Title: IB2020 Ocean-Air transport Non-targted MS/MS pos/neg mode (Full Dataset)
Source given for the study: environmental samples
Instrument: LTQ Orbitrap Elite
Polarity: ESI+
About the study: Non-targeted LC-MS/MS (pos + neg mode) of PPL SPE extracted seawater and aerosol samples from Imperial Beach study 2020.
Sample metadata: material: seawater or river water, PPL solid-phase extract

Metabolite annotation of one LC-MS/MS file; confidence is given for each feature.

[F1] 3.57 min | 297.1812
73.0644 / 1 C4H9O+
74.0597 / 1 C3H8NO+
98.0959 / 1 C6H12N+
101.0592 / 3 C5H9O2+
115.0749 / 13 C6H11O2+
116.1065 / 3 C6H14NO+
183.1125 / 2 C9H15N2O2+
197.1278 / 2 C10H17N2O2+
252.1956 / 1
297.1802 / 100 C15H25N2O4+ (precursor)
What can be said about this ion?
Likely formula C15H24N2O4 ([M+H]+, ion C15H25N2O4+).

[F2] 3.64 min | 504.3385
87.0437 / 6 C4H7O2+
89.0592 / 91 C4H9O2+
90.0624 / 19
107.0698 / 7 C4H11O3+
133.0854 / 100 C6H13O3+
134.0888 / 36
177.1118 / 20 C8H17O4+
178.1147 / 14
460.2806 / 7
481.2675 / 4
Identity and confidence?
Likely formula C22H46O11 ([M+NH4]+, ion C22H50NO11+). Likely class: Organooxygen compounds.
Chance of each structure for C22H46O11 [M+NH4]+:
- CCOCCOCCOCCOCCOCCOCCOCCOCCOCCOCCO, p=0.51
- OCCOCCOCCOCCOCCCCOCCOCCOCCOCCOCCO, p=0.09
- something else, p=0.40

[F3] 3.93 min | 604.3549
87.0435 / 32 C4H7O2+
89.0592 / 87 C4H9O2+
99.0435 / 34 C5H7O2+
111.0435 / 23 C6H7O2+
125.0591 / 11 C7H9O2+
131.0696 / 12 C6H11O3+
133.0854 / 100 C6H13O3+
155.0697 / 38 C8H11O3+
173.0802 / 11 C8H13O4+
177.1116 / 21 C8H17O4+
What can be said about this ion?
Likely formula C26H50O14 ([M+NH4]+, ion C26H54NO14+).

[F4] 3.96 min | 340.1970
101.0590 / 5 C5H9O2+
103.0750 / 4 C5H11O2+
115.0748 / 6 C6H11O2+
117.0541 / 100 C5H9O3+
118.0572 / 5
161.0804 / 7 C7H13O4+
182.0488 / 4
184.0426 / 4
208.0283 / 6
244.1540 / 8 C12H22NO4+
Best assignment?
Likely formula C14H26O8 ([M+NH4]+, ion C14H30NO8+).
Chance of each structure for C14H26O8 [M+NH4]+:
- CCOC(=O)CCOCCOCCOCCOCCC(=O)O, p=0.20
- CCOC(=O)CCOCCOCCOCCOCC(=O)OC, p=0.13
- something else, p=0.67

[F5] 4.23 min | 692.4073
87.0436 / 35 C4H7O2+
89.0592 / 94 C4H9O2+
99.0435 / 28 C5H7O2+
111.0436 / 19 C6H7O2+
125.0592 / 10 C7H9O2+
131.0697 / 9 C6H11O3+
133.0854 / 100 C6H13O3+
155.0698 / 31 C8H11O3+
173.0802 / 9 C8H13O4+
177.1116 / 20 C8H17O4+
Best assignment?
Likely formula C30H58O16 ([M+NH4]+, ion C30H62NO16+).

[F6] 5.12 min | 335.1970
83.0851 / 2
126.0910 / 20 C7H12NO+
178.0860 / 6 C10H12NO2+
210.1122 / 77 C11H16NO3+
303.1696 / 2
335.1963 / 100 C18H27N2O4+ (precursor)
Best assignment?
Likely formula C18H26N2O4 ([M+H]+, ion C18H27N2O4+).

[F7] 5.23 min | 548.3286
59.0494 / 4 C3H7O+
87.0440 / 5 C4H7O2+
103.0753 / 4 C5H11O2+
113.0596 / 4 C6H9O2+
117.0541 / 100 C5H9O3+
143.0705 / 7 C7H11O3+
145.0861 / 5 C7H13O3+
161.0804 / 13 C7H13O4+
255.0533 / 6
484.2737 / 5 C21H42NO11+
What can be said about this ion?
Likely formula C23H46O13 ([M+NH4]+, ion C23H50NO13+). Likely class: Carboxylic acids and derivatives.
Chance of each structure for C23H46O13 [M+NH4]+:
- COC(=O)COCCOCCOCCOCCOCCOCCOCCOCCOCCOCCO, p=0.11
- O=C(O)CCOCCOCCOCCOCCOCCOCCOCCOCCOCCOCCO, p=0.04
- something else, p=0.85

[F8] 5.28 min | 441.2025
72.0804 / 4
145.0280 / 6 C9H5O2+
160.1326 / 6 C8H18NO2+
177.0541 / 100 C10H9O3+
207.0910 / 11 C14H11N2+
248.1267 / 6 C14H18NO3+
265.1538 / 31 C14H21N2O3+
308.1480 / 4
424.1756 / 4
441.2045 / 26 C24H29N2O6+ (precursor)
Best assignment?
Likely formula C24H28N2O6 ([M+H]+, ion C24H29N2O6+). Likely class: Cinnamic acids and derivatives.
Chance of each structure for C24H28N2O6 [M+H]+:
- Diferuloyl putrescine, COc1cc(C=CC(=O)NCCCCNC(=O)C=Cc2ccc(O)c(OC)c2)ccc1O, p=0.30
- COc1cc(C=CC(=O)N(CCCCN)C(=O)C=Cc2ccc(O)c(OC)c2)ccc1O, p=0.10
- COc1cc(C=CC(=O)NCCCCCNC(=O)C=Cc2ccc(O)c(O)c2)ccc1O (in silico), p=0.03
- something else, p=0.57

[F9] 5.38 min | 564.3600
73.0280 / 11 C3H5O2+
87.0436 / 24 C4H7O2+
89.0592 / 51 C4H9O2+
99.0436 / 29 C5H7O2+
101.0592 / 15 C5H9O2+
103.0749 / 15 C5H11O2+
125.0590 / 16 C7H9O2+
133.0854 / 41 C6H13O3+
143.0699 / 100 C7H11O3+
436.2530 / 11
Best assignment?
Likely formula C24H50O13 ([M+NH4]+, ion C24H54NO13+). Likely class: Organooxygen compounds.
Chance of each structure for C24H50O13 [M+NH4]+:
- dodecaethylene glycol, OCCOCCOCCOCCOCCOCCOCCOCCOCCOCCOCCOCCO, p=0.20
- something else, p=0.80

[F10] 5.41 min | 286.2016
60.0805 / 4 C3H10N+
85.0280 / 65 C4H5O2+
86.0313 / 2
97.1008 / 5 C7H13+
125.0958 / 4 C8H13O+
144.1016 / 3 C7H14NO2+
227.1276 / 35 C12H19O4+
228.1309 / 3
286.2012 / 100 C15H28NO4+ (precursor)
Which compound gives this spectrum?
Ion formula C15H28NO4+; adduct and structure open. Likely class: Fatty Acyls.

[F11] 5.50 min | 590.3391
59.0488 / 3
87.0434 / 5 C4H7O2+
99.0436 / 4 C5H7O2+
117.0541 / 100 C5H9O3+
131.0698 / 4 C6H11O3+
161.0804 / 11 C7H13O4+
353.2390 / 2
411.2805 / 3
456.3133 / 2
Best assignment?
Likely formula C25H48O14 ([M+NH4]+, ion C25H52NO14+).
Chance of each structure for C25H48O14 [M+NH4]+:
- COC(=O)CCOCCOCCOCCOCCOCCOCCOCCOCCOCCOCCC(=O)O, p=0.26
- CC(=O)OCCOCCOCCOCCOCCOCCOCCOCCOCCOCCOCCC(=O)O, p=0.05
- COC(=O)CCOCCOCCOCCOCCOCCOCCOCCOCCOCCOCC(=O)OC, p=0.03
- something else, p=0.66

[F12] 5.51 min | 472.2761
59.0491 / 4
101.0593 / 44 C5H9O2+
117.0542 / 100 C5H9O3+
158.1172 / 4 C8H16NO2+
161.0806 / 13 C7H13O4+
324.1993 / 3
347.1592 / 10
Identity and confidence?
Likely formula C20H38O11 ([M+NH4]+, ion C20H42NO11+).
Chance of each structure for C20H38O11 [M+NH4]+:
- CCOC(=O)CCOCCOCCOCCOCCOCCOCCOCC(=O)OC, p=0.09
- COC(=O)COCCOCCOCCOCCOCCOCCOCCOCC(C)=O (in silico), p=0.05
- COC(=O)CCCOCCOCCOCCOCCOCCOCCOCC(=O)OC (in silico), p=0.03
- something else, p=0.83

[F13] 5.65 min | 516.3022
59.0489 / 5 C3H7O+
101.0593 / 42 C5H9O2+
117.0542 / 100 C5H9O3+
157.1080 / 6
158.1175 / 10 C8H16NO2+
161.0803 / 17 C7H13O4+
219.0852 / 6 C9H15O6+
328.1252 / 4
373.1729 / 6
470.2344 / 4
What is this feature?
Likely formula C22H42O12 ([M+NH4]+, ion C22H46NO12+).
Chance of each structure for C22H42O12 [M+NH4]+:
- CCOC(=O)CCOCCOCCOCCOCCOCCOCCOCCOCC(=O)OC, p=0.06
- COC(=O)COCCOCCOCCOCCOCCOCCOCCOCCOCC(C)=O (in silico), p=0.05
- COC(=O)CCCOCCOCCOCCOCCOCCOCCOCCOCC(=O)OC (in silico), p=0.03
- something else, p=0.86

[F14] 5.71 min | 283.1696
97.0644 / 8 C6H9O+
121.0645 / 6 C8H9O+
147.0802 / 16 C10H11O+
161.0959 / 4 C11H13O+
173.0959 / 12 C12H13O+
187.1115 / 10 C13H15O+
201.1272 / 6 C14H17O+
223.1115 / 4 C16H15O+
265.1585 / 15 C19H21O+
283.1689 / 100 C19H23O2+ (precursor)
Best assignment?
Ion formula C19H23O2+; adduct and structure open.
Chance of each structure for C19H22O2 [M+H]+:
- CC12C=CC(=O)C=C1CCC1=C2CCC2(C)C(=O)CCC12, p=0.30
- something else, p=0.70

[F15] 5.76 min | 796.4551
87.0435 / 5 C4H7O2+
89.0592 / 18 C4H9O2+
103.0750 / 3
117.0541 / 100 C5H9O3+
133.0853 / 18 C6H13O3+
161.0800 / 8 C7H13O4+
177.1125 / 2
Which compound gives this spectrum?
Likely formula C34H66O19 ([M+NH4]+, ion C34H70NO19+).
Chance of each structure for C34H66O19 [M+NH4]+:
- COC(=O)COCCOCCOCCOCCOCCOCCOCCOCCOCCOCCOCCOCCOCCOCCOCC(=O)OC, p=0.49
- O=C(O)CCOCCOCCOCCOCCOCCOCCOCCOCCOCCOCCOCCOCCOCCOCCOCCC(=O)O, p=0.13
- something else, p=0.38

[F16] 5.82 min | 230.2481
212.2369 / 6 C14H30N+
213.2406 / 1
230.2473 / 100 C14H32NO+ (precursor)
Which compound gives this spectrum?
Likely formula C14H31NO ([M+H]+, ion C14H32NO+).

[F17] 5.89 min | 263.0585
115.0750 / 1
210.0784 / 1
245.0472 / 32 C13H10ClN2O+
246.0504 / 4
263.0578 / 100 C13H12ClN2O2+ (precursor)
Annotation?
[M+H]+ of C13H11ClN2O2: Clonixin, Cc1c(Cl)cccc1Nc1ncccc1C(=O)O.
Chance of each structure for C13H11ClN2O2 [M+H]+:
- Clonixin, Cc1c(Cl)cccc1Nc1ncccc1C(=O)O, p=0.94
- something else, p=0.06

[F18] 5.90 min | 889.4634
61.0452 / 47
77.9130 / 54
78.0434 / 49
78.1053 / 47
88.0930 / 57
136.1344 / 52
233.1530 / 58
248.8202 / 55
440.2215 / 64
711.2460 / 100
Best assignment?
No confident match or formula.

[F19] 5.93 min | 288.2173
85.0278 / 8 C4H5O2+
116.0703 / 14 C5H10NO2+
130.0856 / 9 C6H12NO2+
176.0906 / 8 C7H14NO4+
214.1797 / 75 C12H24NO2+
228.1953 / 58 C13H26NO2+
229.1435 / 12 C12H21O4+
263.9977 / 4
279.0216 / 7
288.2169 / 100 C15H30NO4+ (precursor)
What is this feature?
Ion formula C15H30NO4+; adduct and structure open.

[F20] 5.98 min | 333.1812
148.0754 / 4 C9H10NO+
180.1012 / 24 C10H14NO2+
208.0963 / 13 C11H14NO3+
219.1129 / 5 C12H15N2O2+
244.1605 / 9
273.1232 / 6 C15H17N2O3+
273.1583 / 6 C16H21N2O2+
301.1181 / 8
301.1538 / 6 C17H21N2O3+
333.1801 / 100 C18H25N2O4+ (precursor)
Annotation?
Ion formula C18H25N2O4+; adduct and structure open.

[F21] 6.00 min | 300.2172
60.0805 / 5 C3H10N+
85.0280 / 70 C4H5O2+
111.1164 / 14 C8H15+
139.1114 / 36 C9H15O+
140.0815 / 7
171.0649 / 8 C8H11O4+
211.0574 / 14
241.1431 / 50 C13H21O4+
271.0784 / 8
300.2174 / 100 C16H30NO4+ (precursor)
Best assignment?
CAR 9:1, C16H29NO4, [M+H]+; acylcarnitine by its class-specific fragments.

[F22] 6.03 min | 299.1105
211.0573 / 5 C8H12NaO5+
225.0728 / 3 C9H14NaO5+
254.2102 / 2
271.0786 / 4 C10H16NaO7+
287.9995 / 1
299.1104 / 100 C12H20NaO7+ (precursor)
Which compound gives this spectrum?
[M+Na]+ of C12H20O7: Triethyl citrate, CCOC(=O)CC(O)(CC(=O)OCC)C(=O)OCC.
Chance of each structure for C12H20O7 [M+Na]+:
- Triethyl citrate, CCOC(=O)CC(O)(CC(=O)OCC)C(=O)OCC, p=0.92
- something else, p=0.08

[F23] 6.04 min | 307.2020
122.0959 / 7 C8H12N+
126.0908 / 5 C7H12NO+
164.1066 / 6 C10H14NO+
182.1171 / 100 C10H16NO2+
247.1799 / 23 C15H23N2O+
307.2024 / 11 C17H27N2O3+ (precursor)
Identity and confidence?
Likely formula C17H26N2O3 ([M+H]+, ion C17H27N2O3+).

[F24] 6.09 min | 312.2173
60.0804 / 3 C3H10N+
85.0280 / 33 C4H5O2+
93.0694 / 5 C7H9+
95.0850 / 3 C7H11+
123.1164 / 22 C9H15+
151.1113 / 9 C10H15O+
169.1218 / 7 C10H17O2+
253.1430 / 35 C14H21O4+
254.1465 / 8
312.2172 / 100 C17H30NO4+ (precursor)
What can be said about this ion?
CAR 10:2, C17H29NO4, [M+H]+; acylcarnitine by its class-specific fragments.

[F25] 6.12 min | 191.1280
59.0488 / 9 C3H7O+
103.0386 / 19 C4H7O3+
117.0543 / 100 C5H9O3+
131.0852 / 8
135.0649 / 6 C5H11O4+
145.1009 / 14
149.0593 / 5
149.0958 / 4
163.1116 / 13
173.0958 / 10
Which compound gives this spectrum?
Likely formula C9H18O4 ([M+H]+, ion C9H19O4+).

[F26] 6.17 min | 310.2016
85.0280 / 99 C4H5O2+
93.0695 / 6 C7H9+
121.1008 / 22 C9H13+
131.0851 / 4 C10H11+
144.1016 / 7 C7H14NO2+
149.0957 / 16 C10H13O+
157.0491 / 14 C7H9O4+
251.1273 / 33 C14H19O4+
278.1579 / 5
310.2016 / 100 C17H28NO4+ (precursor)
What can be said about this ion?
CAR 10:3, C17H27NO4, [M+H]+; acylcarnitine by its class-specific fragments. Double-bond position and branching are not determined.

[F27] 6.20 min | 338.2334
118.0859 / 100 C5H12NO2+
119.0892 / 9
338.2330 / 71 C19H32NO4+ (precursor)
Best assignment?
Likely formula C19H31NO4 ([M+H]+, ion C19H32NO4+).
Chance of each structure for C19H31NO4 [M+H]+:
- C=C1CCCC2(C)CC3OC(=O)C(CNC(C)(CO)CO)C3CC12, p=0.14
- C=C1CCCC2(C)CC3OC(=O)C(CN(CCO)CCO)C3CC12 (in silico), p=0.13
- something else, p=0.73

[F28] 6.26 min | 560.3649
89.0590 / 14 C4H9O2+
117.0541 / 3
129.0906 / 100 C7H13O2+
133.0855 / 11 C6H13O3+
145.0862 / 4 C7H13O3+
152.0235 / 3
156.0765 / 4
185.0224 / 4
274.1025 / 3
349.1759 / 4
Annotation?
Likely formula C25H50O12 ([M+NH4]+, ion C25H54NO12+).
Chance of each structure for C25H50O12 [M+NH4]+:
- CCC(C)C(=O)OCCOCCOCCOCCOCCOCCOCCOCCOCCOCCO, p=0.19
- CCCCC(=O)OCCOCCOCCOCCOCCOCCOCCOCCOCCOCCO (in silico), p=0.07
- CC(C)CC(=O)OCCOCCOCCOCCOCCOCCOCCOCCOCCOCCO (in silico), p=0.05
- something else, p=0.69

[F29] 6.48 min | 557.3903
57.0338 / 36 C3H5O+
59.0494 / 59 C3H7O+
75.0436 / 62 C3H7O2+
99.0799 / 28 C6H11O+
113.0592 / 32 C6H9O2+
115.0749 / 98 C6H11O2+
117.0906 / 55 C6H13O2+
133.0855 / 100 C6H13O3+
173.1168 / 62 C9H17O3+
191.1273 / 24 C9H19O4+
Annotation?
Likely formula C27H56O11 ([M+H]+, ion C27H57O11+).

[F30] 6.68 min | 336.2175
85.0279 / 7 C4H5O2+
115.0747 / 2 C6H11O2+
147.1163 / 4 C11H15+
157.0497 / 2 C7H9O4+
175.1105 / 1 C12H15O+
265.1309 / 2 C14H19NO4+•
277.1419 / 3 C16H21O4+
304.1891 / 2 C18H26NO3+
321.0209 / 2
336.2144 / 100 C19H30NO4+ (precursor)
What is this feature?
Ion formula C19H30NO4+; adduct and structure open.
